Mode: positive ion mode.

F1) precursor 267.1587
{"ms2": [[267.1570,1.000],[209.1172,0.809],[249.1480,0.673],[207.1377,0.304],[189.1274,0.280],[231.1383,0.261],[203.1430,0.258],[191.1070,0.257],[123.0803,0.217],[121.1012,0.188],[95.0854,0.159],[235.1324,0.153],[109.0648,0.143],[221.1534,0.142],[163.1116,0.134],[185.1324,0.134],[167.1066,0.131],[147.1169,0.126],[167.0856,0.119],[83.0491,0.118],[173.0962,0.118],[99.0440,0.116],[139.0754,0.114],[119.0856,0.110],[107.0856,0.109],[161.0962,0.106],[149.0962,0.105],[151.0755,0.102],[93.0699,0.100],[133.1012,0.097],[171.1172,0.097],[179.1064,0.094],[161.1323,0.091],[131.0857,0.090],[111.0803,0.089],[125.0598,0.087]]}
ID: Not annotated. Elutes at 889 s.

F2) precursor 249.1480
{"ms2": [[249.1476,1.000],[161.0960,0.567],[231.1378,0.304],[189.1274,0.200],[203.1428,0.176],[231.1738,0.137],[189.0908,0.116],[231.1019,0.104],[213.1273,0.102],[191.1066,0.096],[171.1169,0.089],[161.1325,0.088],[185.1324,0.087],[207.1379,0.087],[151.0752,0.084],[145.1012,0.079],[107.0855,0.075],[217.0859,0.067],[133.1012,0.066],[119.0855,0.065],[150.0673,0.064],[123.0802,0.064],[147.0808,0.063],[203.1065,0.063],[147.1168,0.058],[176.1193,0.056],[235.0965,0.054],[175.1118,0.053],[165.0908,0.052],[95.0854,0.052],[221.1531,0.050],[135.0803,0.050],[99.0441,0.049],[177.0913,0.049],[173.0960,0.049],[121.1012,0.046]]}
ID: C15H21O3+; most likely C15H20O3 as [M+H]+. No structure assigned. Class: Prenol lipids. (p = 0.94). Elutes at 899 s.
Peaks: 95.0854: C7H11+; 99.0441: C5H7O2+; 107.0855: C8H11+; 119.0855: C9H11+; 121.1012: C9H13+; 123.0802: C8H11O+; 133.1012: C10H13+; 135.0803: C9H11O+; 145.1012: C11H13+; 147.0808: C10H11O+; 147.1168: C11H15+; 150.0673: C9H10O2+•; 151.0752: C9H11O2+; 161.0960: C11H13O+; 161.1325: C12H17+; 165.0908: C10H13O2+; 171.1169: C13H15+; 173.0960: C12H13O+; 175.1118: C12H15O+; 177.0913: C11H13O2+; 185.1324: C14H17+; 189.0908: C12H13O2+; 189.1274: C13H17O+; 191.1066: C12H15O2+; 203.1065: C13H15O2+; 203.1428: C14H19O+; 207.1379: C13H19O2+; 213.1273: C15H17O+; 221.1531: C14H21O2+; 231.1378: C15H19O2+; 249.1476: precursor

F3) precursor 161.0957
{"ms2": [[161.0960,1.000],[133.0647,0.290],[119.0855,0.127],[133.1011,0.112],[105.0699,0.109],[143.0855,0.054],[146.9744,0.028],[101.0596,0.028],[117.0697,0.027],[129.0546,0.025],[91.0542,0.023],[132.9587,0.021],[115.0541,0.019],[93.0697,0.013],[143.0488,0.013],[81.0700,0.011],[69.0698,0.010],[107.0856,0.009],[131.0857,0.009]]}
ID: Composition C11H13O+; not identified further. (p = 0.99). Elutes at 894 s.
Peaks: 91.0542: C7H7+; 93.0697: C7H9+; 105.0699: C8H9+; 115.0541: C9H7+; 117.0697: C9H9+; 119.0855: C9H11+; 133.0647: C9H9O+; 133.1011: C10H13+; 143.0855: C11H11+; 161.0960: precursor

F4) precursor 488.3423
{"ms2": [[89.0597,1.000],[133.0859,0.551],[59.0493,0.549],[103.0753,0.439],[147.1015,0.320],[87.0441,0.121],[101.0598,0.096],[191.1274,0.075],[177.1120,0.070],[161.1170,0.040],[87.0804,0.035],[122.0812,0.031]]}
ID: C22H50NO10+; most likely C22H46O10 as [M+NH4]+. No structure assigned. Class: Organooxygen compounds. (p = 0.99). Elutes at 890 s.
Chance of each structure for C22H46O10 [M+NH4]+: CCCOCCOCCOCCOCCOCCOCCOCCOCCOCCOC: 28%; COCCOCCOCCOCCOCCOCCOCCOCCOCCOC(C)C: 11%; not listed: 61%
Peaks: 59.0493: C3H7O+; 87.0441: C4H7O2+; 89.0597: C4H9O2+; 101.0598: C5H9O2+; 103.0753: C5H11O2+; 133.0859: C6H13O3+; 147.1015: C7H15O3+; 161.1170: C8H17O3+; 177.1120: C8H17O4+; 191.1274: C9H19O4+

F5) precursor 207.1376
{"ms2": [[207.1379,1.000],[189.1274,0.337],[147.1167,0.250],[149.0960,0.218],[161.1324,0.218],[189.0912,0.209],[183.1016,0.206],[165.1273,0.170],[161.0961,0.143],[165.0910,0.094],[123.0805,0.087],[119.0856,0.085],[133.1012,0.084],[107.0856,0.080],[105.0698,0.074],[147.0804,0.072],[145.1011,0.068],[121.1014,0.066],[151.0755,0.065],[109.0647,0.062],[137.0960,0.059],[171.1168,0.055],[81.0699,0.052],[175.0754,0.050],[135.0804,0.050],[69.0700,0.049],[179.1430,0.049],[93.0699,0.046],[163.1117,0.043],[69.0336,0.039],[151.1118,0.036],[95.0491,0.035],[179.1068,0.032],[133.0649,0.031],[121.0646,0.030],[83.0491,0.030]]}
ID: Composition C13H19O2+; not identified further. (p = 1.00). Elutes at 897 s.
Peaks: 69.0336: C4H5O+; 69.0700: C5H9+; 81.0699: C6H9+; 83.0491: C5H7O+; 93.0699: C7H9+; 95.0491: C6H7O+; 105.0698: C8H9+; 107.0856: C8H11+; 109.0647: C7H9O+; 119.0856: C9H11+; 121.0646: C8H9O+; 121.1014: C9H13+; 123.0805: C8H11O+; 133.0649: C9H9O+; 133.1012: C10H13+; 135.0804: C9H11O+; 137.0960: C9H13O+; 145.1011: C11H13+; 147.0804: C10H11O+; 147.1167: C11H15+; 149.0960: C10H13O+; 151.0755: C9H11O2+; 151.1118: C10H15O+; 161.0961: C11H13O+; 161.1324: C12H17+; 163.1117: C11H15O+; 165.0910: C10H13O2+; 165.1273: C11H17O+; 171.1168: C13H15+; 179.1068: C11H15O2+; 179.1430: C12H19O+; 189.1274: C13H17O+; 207.1379: precursor

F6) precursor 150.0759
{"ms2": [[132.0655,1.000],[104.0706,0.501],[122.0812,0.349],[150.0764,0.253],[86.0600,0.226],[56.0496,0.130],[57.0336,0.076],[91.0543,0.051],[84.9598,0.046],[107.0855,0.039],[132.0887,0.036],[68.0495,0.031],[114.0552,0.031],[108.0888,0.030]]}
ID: C5H12NO4+; most likely C5H11NO4 as [M+H]+. No structure assigned. Class: Carboxylic acids and derivatives. (p = 0.99). Elutes at 889 s.
Chance of each structure for C5H11NO4 [M+H]+: N-[1,3-dihydroxy-2-(hydroxymethyl)propan-2-yl]formamide, O=CNC(CO)(CO)CO: 48%; N-(2,3,4-trihydroxybutyl)formamide, O=CNCC(O)C(O)CO: 10%; not listed: 42%
Peaks: 56.0496: C3H6N+; 57.0336: C3H5O+; 86.0600: C4H8NO+; 104.0706: C4H10NO2+; 122.0812: C4H12NO3+; 132.0655: C5H10NO3+; 150.0764: precursor

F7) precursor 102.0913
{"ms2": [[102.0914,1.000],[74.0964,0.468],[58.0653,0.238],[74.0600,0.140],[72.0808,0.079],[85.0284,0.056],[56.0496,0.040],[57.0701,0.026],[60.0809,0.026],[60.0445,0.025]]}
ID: Composition C5H12NO+; not identified further. (p = 1.00). Elutes at 891 s.
Peaks: 56.0496: C3H6N+; 57.0701: C4H9+; 58.0653: C3H8N+; 60.0445: C2H6NO+; 60.0809: C3H10N+; 72.0808: C4H10N+; 74.0600: C3H8NO+; 74.0964: C4H12N+; 102.0914: precursor

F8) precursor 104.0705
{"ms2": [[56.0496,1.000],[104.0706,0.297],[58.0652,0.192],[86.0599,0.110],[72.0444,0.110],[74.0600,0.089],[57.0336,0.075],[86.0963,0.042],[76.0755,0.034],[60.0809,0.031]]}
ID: Composition C4H10NO2+; not identified further. (p = 1.00). Elutes at 894 s.
Peaks: 56.0496: C3H6N+; 57.0336: C3H5O+; 58.0652: C3H8N+; 72.0444: C3H6NO+; 74.0600: C3H8NO+; 86.0599: C4H8NO+; 104.0706: precursor

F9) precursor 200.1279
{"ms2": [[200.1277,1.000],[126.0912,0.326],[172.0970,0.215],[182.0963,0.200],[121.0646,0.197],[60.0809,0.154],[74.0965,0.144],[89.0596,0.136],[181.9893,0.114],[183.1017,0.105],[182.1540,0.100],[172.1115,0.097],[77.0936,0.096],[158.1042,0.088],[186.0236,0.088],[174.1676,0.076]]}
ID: Composition C10H18NO3+; not identified further. (p = 0.98). Elutes at 890 s.
Peaks: 60.0809: C3H10N+; 74.0965: C4H12N+; 89.0596: C4H9O2+; 121.0646: C8H9O+; 126.0912: C7H12NO+; 172.0970: C8H14NO3+; 183.1017: C10H15O3+; 200.1277: precursor

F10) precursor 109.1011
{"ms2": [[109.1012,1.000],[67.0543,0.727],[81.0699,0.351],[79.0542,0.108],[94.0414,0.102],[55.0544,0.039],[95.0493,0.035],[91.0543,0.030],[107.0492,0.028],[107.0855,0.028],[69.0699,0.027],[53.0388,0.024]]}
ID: Composition C8H13+; not identified further. Possibly formed in the source. (p = 1.00). Elutes at 889 s.
Peaks: 55.0544: C4H7+; 67.0543: C5H7+; 79.0542: C6H7+; 81.0699: C6H9+; 109.1012: precursor

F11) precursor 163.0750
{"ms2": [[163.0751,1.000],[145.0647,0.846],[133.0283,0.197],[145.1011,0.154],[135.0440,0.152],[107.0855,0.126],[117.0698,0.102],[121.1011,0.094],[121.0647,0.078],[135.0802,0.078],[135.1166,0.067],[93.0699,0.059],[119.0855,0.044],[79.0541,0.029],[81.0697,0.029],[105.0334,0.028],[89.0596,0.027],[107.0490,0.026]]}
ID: Composition C10H11O2+; not identified further. (p = 1.00). Elutes at 895 s.
Peaks: 93.0699: C7H9+; 107.0855: C8H11+; 117.0698: C9H9+; 119.0855: C9H11+; 121.0647: C8H9O+; 133.0283: C8H5O2+; 135.0440: C8H7O2+; 135.0802: C9H11O+; 145.0647: C10H9O+; 163.0751: precursor

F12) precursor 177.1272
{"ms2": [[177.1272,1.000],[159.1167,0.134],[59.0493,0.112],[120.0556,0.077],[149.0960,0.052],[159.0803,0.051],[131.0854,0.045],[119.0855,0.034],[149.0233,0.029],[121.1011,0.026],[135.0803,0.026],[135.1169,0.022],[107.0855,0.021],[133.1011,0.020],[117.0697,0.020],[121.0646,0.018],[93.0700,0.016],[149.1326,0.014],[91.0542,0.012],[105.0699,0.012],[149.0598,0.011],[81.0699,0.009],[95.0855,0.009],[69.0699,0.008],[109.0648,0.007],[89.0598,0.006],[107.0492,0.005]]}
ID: Composition C12H17O+; not identified further. (p = 1.00). Elutes at 891 s.
Peaks: 59.0493: C3H7O+; 69.0699: C5H9+; 81.0699: C6H9+; 91.0542: C7H7+; 93.0700: C7H9+; 95.0855: C7H11+; 105.0699: C8H9+; 107.0855: C8H11+; 109.0648: C7H9O+; 117.0697: C9H9+; 119.0855: C9H11+; 121.0646: C8H9O+; 121.1011: C9H13+; 131.0854: C10H11+; 133.1011: C10H13+; 135.0803: C9H11O+; 135.1169: C10H15+; 149.0960: C10H13O+; 149.1326: C11H17+; 159.1167: C12H15+; 177.1272: precursor

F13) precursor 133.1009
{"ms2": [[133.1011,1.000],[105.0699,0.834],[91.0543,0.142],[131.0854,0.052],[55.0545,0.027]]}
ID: Composition C10H13+; not identified further. Possibly formed in the source. (p = 1.00). Elutes at 889 s.
Peaks: 91.0543: C7H7+; 105.0699: C8H9+; 133.1011: precursor

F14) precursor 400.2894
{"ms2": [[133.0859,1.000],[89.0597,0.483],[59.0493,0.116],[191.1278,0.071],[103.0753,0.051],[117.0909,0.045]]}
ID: C18H42NO8+; most likely C18H38O8 as [M+NH4]+. No structure assigned. Class: Organooxygen compounds. (p = 0.98). Elutes at 892 s.
Chance of each structure for C18H38O8 [M+NH4]+: CC(O)COC(C)COC(C)COC(C)COCCOCCOCCO (in silico): 7%; CC(CO)OCC(C)OCC(C)OCC(C)OCCOCCOCCO (in silico): 6%; not listed: 87%
Peaks: 59.0493: C3H7O+; 89.0597: C4H9O2+; 103.0753: C5H11O2+; 117.0909: C6H13O2+; 133.0859: C6H13O3+; 191.1278: C9H19O4+

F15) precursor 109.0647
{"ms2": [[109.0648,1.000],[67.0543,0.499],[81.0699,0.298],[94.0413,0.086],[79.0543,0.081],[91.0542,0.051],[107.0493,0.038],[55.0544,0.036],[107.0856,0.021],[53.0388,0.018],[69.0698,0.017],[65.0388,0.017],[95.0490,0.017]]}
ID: Composition C7H9O+; not identified further. (p = 1.00). Elutes at 899 s.
Peaks: 55.0544: C4H7+; 67.0543: C5H7+; 79.0543: C6H7+; 81.0699: C6H9+; 91.0542: C7H7+; 94.0413: C6H6O+•; 109.0648: precursor

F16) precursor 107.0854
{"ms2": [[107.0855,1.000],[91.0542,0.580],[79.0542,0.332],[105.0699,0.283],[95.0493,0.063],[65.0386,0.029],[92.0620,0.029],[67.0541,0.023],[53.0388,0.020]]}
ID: Composition C8H11+; not identified further. (p = 1.00). Elutes at 889 s.
Chance of each structure for C8H12O [M+H-H2O]+: 2,5-dimethylcyclohexa-2,4-dien-1-ol, CC1=CC=C(C)C(O)C1: 7%; 1,5-dimethylcyclohexa-2,4-dien-1-ol, CC1=CC=CC(C)(O)C1: 6%; 1,4-dimethylcyclohexa-2,4-dien-1-ol, CC1=CCC(C)(O)C=C1: 5%; not listed: 82%
Peaks: 65.0386: C5H5+; 79.0542: C6H7+; 91.0542: C7H7+; 107.0855: precursor

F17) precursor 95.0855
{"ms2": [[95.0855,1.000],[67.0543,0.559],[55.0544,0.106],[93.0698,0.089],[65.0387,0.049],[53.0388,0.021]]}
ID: Composition C7H11+; not identified further. (p = 1.00). Elutes at 895 s.
Chance of each structure for C7H12O [M+H-H2O]+: 2E,4Z-Heptadien-1-ol, CCC=CC=CCO: 11%; not listed: 89%
Peaks: 55.0544: C4H7+; 65.0387: C5H5+; 67.0543: C5H7+; 95.0855: precursor

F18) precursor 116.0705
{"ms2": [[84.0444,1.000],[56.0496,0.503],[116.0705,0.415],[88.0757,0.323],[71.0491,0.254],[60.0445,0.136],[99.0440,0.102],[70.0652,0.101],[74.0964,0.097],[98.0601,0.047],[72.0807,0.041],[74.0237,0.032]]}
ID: Composition C5H10NO2+; not identified further. (p = 1.00). Elutes at 891 s.
Peaks: 56.0496: C3H6N+; 60.0445: C2H6NO+; 70.0652: C4H8N+; 71.0491: C4H7O+; 72.0807: C4H10N+; 84.0444: C4H6NO+; 88.0757: C4H10NO+; 98.0601: C5H8NO+; 99.0440: C5H7O2+; 116.0705: precursor

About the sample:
Acquired on: Q Exactive HF
Extract: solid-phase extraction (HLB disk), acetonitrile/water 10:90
Setting: river, Luxembourg monitoring
Material: river surface water
Method: LC-HRMS Q Exactive HF, positive mode
Title: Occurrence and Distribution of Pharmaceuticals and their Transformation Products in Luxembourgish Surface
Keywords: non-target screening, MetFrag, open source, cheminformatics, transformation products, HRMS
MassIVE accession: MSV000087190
